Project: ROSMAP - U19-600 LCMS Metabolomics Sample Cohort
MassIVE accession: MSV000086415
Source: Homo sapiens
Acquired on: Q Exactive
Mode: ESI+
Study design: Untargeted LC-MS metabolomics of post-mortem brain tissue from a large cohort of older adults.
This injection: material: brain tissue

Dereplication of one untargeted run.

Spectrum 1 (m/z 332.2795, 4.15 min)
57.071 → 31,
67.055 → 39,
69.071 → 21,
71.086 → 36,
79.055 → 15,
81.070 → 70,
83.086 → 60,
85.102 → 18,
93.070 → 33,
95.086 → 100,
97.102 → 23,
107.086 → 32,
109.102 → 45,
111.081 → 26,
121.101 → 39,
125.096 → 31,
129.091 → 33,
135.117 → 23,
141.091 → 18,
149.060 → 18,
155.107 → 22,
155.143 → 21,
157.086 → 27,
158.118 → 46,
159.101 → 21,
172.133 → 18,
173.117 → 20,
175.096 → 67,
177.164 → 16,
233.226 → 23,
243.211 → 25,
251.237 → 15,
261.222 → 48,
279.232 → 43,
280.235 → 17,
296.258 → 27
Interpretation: The ion is C18H38NO4+. Confidence 0.94.
Peaks: 57.071 C4H9+ | 67.055 C5H7+ | 69.071 C5H9+ | 71.086 C5H11+ | 79.055 C6H7+ | 81.070 C6H9+ | 83.086 C6H11+ | 85.102 C6H13+ | 93.070 C7H9+ | 95.086 C7H11+ | 97.102 C7H13+ | 107.086 C8H11+ | 109.102 C8H13+ | 111.081 C7H11O+ | 121.101 C9H13+ | 125.096 C8H13O+ | 129.091 C7H13O2+ | 135.117 C10H15+ (C8H23NO4 lost) | 141.091 C8H13O2+ (C10H25NO2 lost) | 155.107 C9H15O2+ (C9H23NO2 lost) | 155.143 C10H19O+ (C8H19NO3 lost) | 157.086 C8H13O3+ (C10H25NO lost) | 158.118 C8H16NO2+ (C10H22O2 lost) | 159.101 C8H15O3+ (C10H23NO lost) | 172.133 C9H18NO2+ (C9H20O2 lost) | 173.117 C9H17O3+ (C9H21NO lost) | 175.096 C8H15O4+ (C10H23N lost) | 177.164 C13H21+ (C5H17NO4 lost) | 233.226 C17H29+ (CH9NO4 lost) | 243.211 C18H27+ (H11NO4 lost) | 251.237 C17H31O+ (CH7NO3 lost) | 261.222 C18H29O+ (H9NO3 lost) | 279.232 C18H31O2+ (2 H2O + NH3 lost)

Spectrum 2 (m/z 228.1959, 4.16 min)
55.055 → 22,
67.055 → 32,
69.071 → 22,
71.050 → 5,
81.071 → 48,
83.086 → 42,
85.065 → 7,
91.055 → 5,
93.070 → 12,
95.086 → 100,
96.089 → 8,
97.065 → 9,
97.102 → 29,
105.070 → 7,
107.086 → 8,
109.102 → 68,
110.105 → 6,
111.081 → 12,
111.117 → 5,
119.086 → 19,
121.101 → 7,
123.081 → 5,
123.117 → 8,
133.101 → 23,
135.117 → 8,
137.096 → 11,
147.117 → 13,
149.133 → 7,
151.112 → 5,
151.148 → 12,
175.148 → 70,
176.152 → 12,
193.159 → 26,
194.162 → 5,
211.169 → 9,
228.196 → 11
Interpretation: The ion is C13H26NO2+. Confidence 1.00.
Peaks: 55.055 C4H7+ (C9H19NO2 lost) | 67.055 C5H7+ (C8H19NO2 lost) | 69.071 C5H9+ (C8H17NO2 lost) | 71.050 C4H7O+ (C9H19NO lost) | 81.071 C6H9+ (C7H17NO2 lost) | 83.086 C6H11+ (C7H15NO2 lost) | 85.065 C5H9O+ (C8H17NO lost) | 91.055 C7H7+ (C6H19NO2 lost) | 93.070 C7H9+ (C6H17NO2 lost) | 95.086 C7H11+ (C6H15NO2 lost) | 97.065 C6H9O+ (C7H17NO lost) | 97.102 C7H13+ (C6H13NO2 lost) | 105.070 C8H9+ (C5H17NO2 lost) | 107.086 C8H11+ (C5H15NO2 lost) | 109.102 C8H13+ (C5H13NO2 lost) | 111.081 C7H11O+ (C6H15NO lost) | 111.117 C8H15+ (C5H11NO2 lost) | 119.086 C9H11+ (C4H15NO2 lost) | 121.101 C9H13+ (C4H13NO2 lost) | 123.081 C8H11O+ (C5H15NO lost) | 123.117 C9H15+ (C4H11NO2 lost) | 133.101 C10H13+ (C3H13NO2 lost) | 135.117 C10H15+ (C3H11NO2 lost) | 147.117 C11H15+ (C2H11NO2 lost) | 149.133 C11H17+ (C2H9NO2 lost) | 151.112 C10H15O+ (C3H11NO lost) | 151.148 C11H19+ (C2H7NO2 lost) | 175.148 C13H19+ (2 H2O + NH3 lost) | 193.159 C13H21O+ (H2O + NH3 lost) | 211.169 C13H23O2+ (NH3 lost) | 228.196 C13H26NO2+ (precursor)

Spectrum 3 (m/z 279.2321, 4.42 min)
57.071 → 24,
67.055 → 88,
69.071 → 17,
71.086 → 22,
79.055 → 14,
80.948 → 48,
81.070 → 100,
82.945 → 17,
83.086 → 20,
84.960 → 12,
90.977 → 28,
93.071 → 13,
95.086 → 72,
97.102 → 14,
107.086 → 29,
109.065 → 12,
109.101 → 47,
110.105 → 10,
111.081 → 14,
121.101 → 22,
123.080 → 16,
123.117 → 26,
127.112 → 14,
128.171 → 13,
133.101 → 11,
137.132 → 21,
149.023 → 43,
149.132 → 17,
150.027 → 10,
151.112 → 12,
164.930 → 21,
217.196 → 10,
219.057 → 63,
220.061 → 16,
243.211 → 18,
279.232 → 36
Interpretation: The ion is C18H31O2+. Confidence 1.00.
Peaks: 57.071 C4H9+ | 67.055 C5H7+ | 69.071 C5H9+ | 71.086 C5H11+ | 79.055 C6H7+ | 81.070 C6H9+ (C12H22O2 lost) | 83.086 C6H11+ (C12H20O2 lost) | 93.071 C7H9+ (C11H22O2 lost) | 95.086 C7H11+ (C11H20O2 lost) | 97.102 C7H13+ (C11H18O2 lost) | 107.086 C8H11+ (C10H20O2 lost) | 109.065 C7H9O+ (C11H22O lost) | 109.101 C8H13+ (C10H18O2 lost) | 111.081 C7H11O+ (C11H20O lost) | 121.101 C9H13+ (C9H18O2 lost) | 123.080 C8H11O+ (C10H20O lost) | 123.117 C9H15+ (C9H16O2 lost) | 127.112 C8H15O+ (C10H16O lost) | 133.101 C10H13+ (C8H18O2 lost) | 137.132 C10H17+ (C8H14O2 lost) | 149.132 C11H17+ (C7H14O2 lost) | 151.112 C10H15O+ (C8H16O lost) | 217.196 C16H25+ (C2H6O2 lost) | 243.211 C18H27+ (2 H2O lost) | 279.232 C18H31O2+ (precursor)
